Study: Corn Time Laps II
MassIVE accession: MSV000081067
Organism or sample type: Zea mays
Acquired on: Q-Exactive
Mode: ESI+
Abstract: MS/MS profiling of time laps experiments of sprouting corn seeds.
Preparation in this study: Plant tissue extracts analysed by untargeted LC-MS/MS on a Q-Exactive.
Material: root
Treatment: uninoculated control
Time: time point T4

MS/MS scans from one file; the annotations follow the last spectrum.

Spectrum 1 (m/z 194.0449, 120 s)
194.0448 [100%] = precursor
166.0499 [81%] = C8H8NO3+
110.0600 [63%] = C6H8NO+
95.0491 [25%] = C6H7O+
149.0472 [20%]
151.0264 [9%] = C7H5NO3+•
122.0600 [8%] = C7H8NO+
138.0550 [8%] = C7H8NO2+
123.0440 [7%] = C7H7O2+
95.0366 [6%]
107.0365 [4%]
165.0422 [3%]
120.0444 [3%]
Spectrum 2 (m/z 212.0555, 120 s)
166.0499 [100%] = C8H8NO3+
194.0447 [73%] = C9H8NO4+
110.0600 [36%] = C6H8NO+
95.0491 [21%] = C6H7O+
123.0440 [14%] = C7H7O2+
138.0549 [13%] = C7H8NO2+
122.0600 [13%] = C7H8NO+
151.0264 [8%]
149.0471 [6%]
95.0366 [3%]
Spectrum 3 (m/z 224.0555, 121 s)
224.0554 [100%] = precursor
196.0603 [72%] = C9H10NO4+
179.0577 [54%] = C9H9NO3+•
137.0471 [44%] = C7H7NO2+•
166.0135 [22%] = C7H4NO4+
181.0368 [17%] = C8H7NO4+•
180.0291 [14%] = C8H6NO4+
164.0342 [14%] = C8H6NO3+
110.0362 [13%] = C6H6O2+•
123.0440 [13%] = C7H7O2+
125.0597 [12%] = C7H9O2+
136.0393 [11%] = C7H6NO2+
153.0420 [10%] = C7H7NO3+•
153.0546 [9%] = C8H9O3+
125.0471 [7%] = C6H7NO2+•
165.0421 [5%]
148.0393 [4%] = C8H6NO2+
109.0522 [4%]
108.0443 [4%] = C6H6NO+
207.0527 [3%]
107.0365 [3%]
80.0496 [3%] = C5H6N+
Spectrum 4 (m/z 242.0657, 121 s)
224.0554 [100%] = C10H10NO5+
196.0603 [95%] = C9H10NO4+
137.0471 [51%] = C7H7NO2+•
181.0369 [47%] = C8H7NO4+•
179.0577 [24%] = C9H9NO3+•
153.0546 [23%] = C8H9O3+
166.0135 [17%] = C7H4NO4+
125.0597 [15%] = C7H9O2+
123.0440 [13%] = C7H7O2+
110.0362 [11%] = C6H6O2+•
136.0393 [10%] = C7H6NO2+
153.0421 [9%]
164.0342 [8%] = C8H6NO3+
180.0291 [8%] = C8H6NO4+
165.0421 [6%]
152.0706 [5%] = C8H10NO2+
168.0655 [5%] = C8H10NO3+
109.0522 [4%]
125.0472 [3%]
Spectrum 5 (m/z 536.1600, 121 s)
194.0449 [100%] = C9H8NO4+
166.0500 [78%] = C8H8NO3+
212.0555 [20%] = C9H10NO5+
85.0285 [13%] = C4H5O2+
145.0497 [7%] = C6H9O4+
110.0601 [6%] = C6H8NO+
127.0390 [5%] = C6H7O3+
138.0550 [4%] = C7H8NO2+
97.0284 [3%]
123.0441 [3%]
Spectrum 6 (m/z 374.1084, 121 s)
166.0500 [100%] = C8H8NO3+
194.0448 [98%] = C9H8NO4+
110.0601 [10%] = C6H8NO+
212.0554 [8%] = C9H10NO5+
138.0550 [7%] = C7H8NO2+
123.0440 [6%]
95.0492 [6%] = C6H7O+
122.0600 [4%] = C7H8NO+
Spectrum 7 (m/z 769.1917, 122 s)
185.0422 [100%] = C6H10NaO5+
396.0906 [98%]
231.0477 [68%] = C7H12NaO7+
203.0528 [16%] = C6H12NaO6+
379.0879 [5%]
216.0273 [4%] = C9H7NNaO4+
Spectrum 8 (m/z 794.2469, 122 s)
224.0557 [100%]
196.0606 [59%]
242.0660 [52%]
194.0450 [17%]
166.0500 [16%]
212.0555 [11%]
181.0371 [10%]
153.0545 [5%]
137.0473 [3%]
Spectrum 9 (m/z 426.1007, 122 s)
185.0423 [100%] = C6H10NaO5+
231.0477 [42%] = C7H12NaO7+
191.0554 [27%] = C7H11O6+
426.1013 [27%] = precursor
203.0527 [21%] = C6H12NaO6+
409.0988 [6%]
169.0472 [5%] = C6H10NaO4+
246.0377 [5%] = C10H9NNaO5+
218.0426 [4%]
95.0104 [4%]
97.0261 [4%]
157.0475 [3%]
96.0182 [3%]
190.0472 [3%]
113.0212 [3%]
Spectrum 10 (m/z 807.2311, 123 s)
224.0557 [100%] = C10H10NO5+
196.0606 [60%] = C9H10NO4+
242.0660 [25%] = C10H12NO6+
181.0371 [12%] = C8H7NO4+•
153.0546 [5%] = C8H9O3+
137.0472 [5%]
Spectrum 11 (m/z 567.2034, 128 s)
166.0501 [100%] = C8H8NO3+
194.0450 [30%] = C9H8NO4+
226.0714 [13%] = C10H12NO5+
123.0441 [3%]
Spectrum 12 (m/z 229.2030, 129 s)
155.1181 [100%] = C8H15N2O+
229.2025 [98%] = precursor
112.1121 [19%] = C7H14N+
212.1750 [18%] = C11H22N3O+
113.0711 [16%] = C5H9N2O+
129.1386 [11%] = C7H17N2+
224.0228 [5%]
166.0487 [4%]
181.0979 [4%]
84.0809 [3%]
194.7808 [3%]
Spectrum 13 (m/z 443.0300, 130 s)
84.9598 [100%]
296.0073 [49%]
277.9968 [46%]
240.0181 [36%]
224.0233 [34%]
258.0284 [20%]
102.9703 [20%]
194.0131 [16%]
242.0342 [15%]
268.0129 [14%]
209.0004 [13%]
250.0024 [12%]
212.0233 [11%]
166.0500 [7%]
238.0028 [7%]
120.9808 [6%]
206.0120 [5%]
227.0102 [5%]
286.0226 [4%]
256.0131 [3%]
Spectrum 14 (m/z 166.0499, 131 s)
166.0500 [100%] = precursor
123.0441 [11%] = C7H7O2+
95.0492 [10%] = C6H7O+
122.0601 [9%] = C7H8NO+
110.0601 [6%] = C6H8NO+
138.0550 [3%] = C7H8NO2+
151.0266 [3%] = C7H5NO3+•
120.0809 [2%]
141.0547 [2%]
Spectrum 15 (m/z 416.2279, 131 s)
202.1075 [100%] = C9H16NO4+
416.2281 [60%] = precursor
216.1233 [44%] = C10H18NO4+
123.1169 [32%] = C9H15+
145.0496 [22%] = C6H9O4+
159.0653 [11%] = C7H11O4+
81.0700 [9%] = C6H9+
84.0809 [7%] = C5H10N+
102.0914 [7%] = C5H12NO+
115.0390 [6%] = C5H7O3+
162.0762 [4%]
99.0442 [4%]
228.1232 [3%]
Spectrum 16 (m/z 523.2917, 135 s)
523.2919 [100%] = precursor
281.0807 [24%]
155.1180 [19%] = C8H15N2O+
295.0961 [16%] = C18H15O4+
161.0235 [13%] = C9H5O3+
229.2026 [12%] = C11H25N4O+
134.0727 [11%] = C9H10O+•
277.0852 [9%] = C18H13O3+
98.0965 [8%] = C6H12N+
214.1917 [7%] = C11H24N3O+
133.0284 [7%] = C8H5O2+
135.0805 [6%] = C9H11O+
100.0757 [6%] = C5H10NO+
352.1528 [4%]
506.2646 [4%] = C29H36N3O5+
494.2651 [4%] = C28H36N3O5+
112.1123 [4%] = C7H14N+
212.1761 [4%] = C11H22N3O+
84.0809 [4%] = C5H10N+
480.2492 [3%] = C27H34N3O5+
129.1388 [3%] = C7H17N2+
449.2092 [3%] = C26H29N2O5+
Spectrum 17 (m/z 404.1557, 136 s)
193.0861 [100%] = C11H13O3+
91.0543 [72%] = C7H7+
211.0966 [21%] = C11H15O4+
137.0598 [10%] = C8H9O2+
141.0182 [7%] = C6H5O4+
224.0551 [5%] = C10H10NO5+
151.0393 [4%] = C8H7O3+
Spectrum 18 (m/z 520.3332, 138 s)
89.0598 [100%] = C4H9O2+ (*CCOCCO)
133.0860 [71%] = C6H13O3+ (*CCOCCOCCO)
177.1123 [22%] = C8H17O4+ (*CCOCCOCCOCCO)
503.3062 [12%] = C22H47O12+
87.0441 [10%] = C4H7O2+
272.0630 [4%]
131.0704 [4%] = C6H11O3+
221.1386 [3%] = C10H21O5+ (*CCOCCOCCOCCOCCO)
Spectrum 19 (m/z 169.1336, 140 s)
142.1228 [100%] = C8H16NO+
86.0602 [20%] = C4H8NO+
169.1337 [14%] = precursor
111.0443 [10%]
85.0650 [7%] = C5H9O+
100.0758 [6%] = C5H10NO+
125.0597 [4%]
124.0466 [3%]
Spectrum 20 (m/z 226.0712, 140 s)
166.0496 [100%] = C8H8NO3+
110.0599 [16%] = C6H8NO+
95.0490 [15%] = C6H7O+
123.0438 [12%] = C7H7O2+
122.0599 [10%] = C7H8NO+
138.0548 [9%] = C7H8NO2+
151.0262 [6%]

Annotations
1 (194.0449): Level 3: related to the [M+H]+ ion of Coixol, COc1ccc2[nH]c(=O)oc2c1, with +CO (+27.9949 Da). Likely C9H7NO4, observed as [M+H]+. The scaffold is a hypothesis. Possibly an in-source product of 2.
2 (212.0555): Ion formula C9H10NO5+; adduct and structure open. (p = 1.00)
3 (224.0555): Ion formula C10H10NO5+; adduct and structure open.
4 (242.0657): Ion formula C10H12NO6+; adduct and structure open. (p = 1.00)
5 (536.1600): Ion formula C21H30NO15+; adduct and structure open. (p = 1.00)
6 (374.1084): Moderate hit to DIMBOA + O-Hex, COc1ccc2c(c1)OC(OC1OC(CO)C(O)C(O)C1O)C(=O)N2O; C15H19NO10 as [M+H]+. The formula is firmer than the structure.
7 (769.1917): Ion formula C30H38N2NaO20+; adduct and structure open.
8 (794.2469): No confident match or formula.
9 (426.1007): Likely formula C16H21NO11 ([M+Na]+, ion C16H21NNaO11+). (p = 0.96).
Possible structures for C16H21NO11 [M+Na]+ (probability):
- COc1ccc2c(c1OC)OC(OC1OC(CO)C(O)C(O)C1O)C(=O)N2O 0.46
- COc1ccc2c(c1)OC(O)(C1(O)C(O)OC(CO)C(O)C1O)C(=O)N2OC 0.05
- COc1cc2c(cc1OC)N(O)C(=O)C(OC1OC(CO)C(O)C(O)C1O)O2 (in silico) 0.04
- COc1c(CO)ccc2c1OC(OC1OC(CO)C(O)C(O)C1O)C(=O)N2O 0.04
- other 0.41
10 (807.2311): Ion formula C32H43N2O22+; adduct and structure open. Likely class: Organooxygen compounds.
Possible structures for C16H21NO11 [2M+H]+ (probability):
- COc1ccc2c(c1OC)OC(OC1OC(CO)C(O)C(O)C1O)C(=O)N2O 0.30
- other 0.70
11 (567.2034): Likely formula C22H31NO15 ([M+NH4]+, ion C22H35N2O15+).
Possible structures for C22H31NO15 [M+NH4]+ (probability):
- COc1ccc2c(c1)OC(OC1OC(CO)C(O)C(OC3OC(CO)C(O)C(O)C3O)C1O)C(=O)N2OC (in silico) 0.07
- COc1ccc2c(c1)OC(OC1OC(COC3OC(CO)C(O)C(O)C3O)C(O)C(O)C1O)C(=O)N2OC (in silico) 0.05
- COc1ccc2c(c1)OC(OC1OC(CO)C(OC3OC(CO)C(O)C(O)C3O)C(O)C1O)C(=O)N2OC (in silico) 0.04
- other 0.84
12 (229.2030): Ion formula C11H25N4O+; adduct and structure open. (p = 0.99)
13 (443.0300): No confident match or formula.
14 (166.0499): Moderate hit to Coixol, COc1ccc2[nH]c(=O)oc2c1; C8H7NO3 as [M+H]+. The formula is firmer than the structure. May be an in-source fragment of 11.
15 (416.2279): Likely formula C20H33NO8 ([M+H]+, ion C20H34NO8+).
16 (523.2917): Likely formula C29H38N4O5 ([M+H]+, ion C29H39N4O5+). (p = 0.97).
Possible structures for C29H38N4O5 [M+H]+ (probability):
- Ephedradine B, COc1cc(C2Oc3ccc4cc3C2C(=O)N2CCCCNCCCNC4CC(O)=NCCC2)ccc1O 0.11
- COc1cc2cc3c1OC(c1ccc(O)cc1)C3C(=O)N1CCCCNCCCNC2CC(=O)NCCC1 0.06
- COc1ccc(C2Oc3c(O)cc4cc3C2C(=O)N2CCCCNCCCNC4CC(=O)NCCC2)cc1 (in silico) 0.05
- other 0.78
17 (404.1557): Likely formula C17H22O10 ([M+NH4]+, ion C17H26NO10+). Likely class: Organooxygen compounds.
Possible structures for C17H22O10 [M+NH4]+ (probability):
- O=C(Cc1ccccc1)OCC(CO)OC1OC(C(=O)O)C(O)C(O)C1O (in silico) 0.07
- O=C(Cc1ccccc1)OCC(O)COC1OC(C(=O)O)C(O)C(O)C1O (in silico) 0.04
- other 0.89
18 (520.3332): undecaethylene glycol, C22H46O12, [M+NH4]+, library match (level 2). SMILES OCCOCCOCCOCCOCCOCCOCCOCCOCCOCCOCCO
19 (169.1336): Likely formula C9H16N2O ([M+H]+, ion C9H17N2O+).
Possible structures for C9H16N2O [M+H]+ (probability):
- 4-butylmorpholine-3-carbonitrile, CCCCN1CCOCC1C#N 0.30
- other 0.70
20 (226.0712): Ion formula C10H12NO5+; adduct and structure open. (p = 1.00)
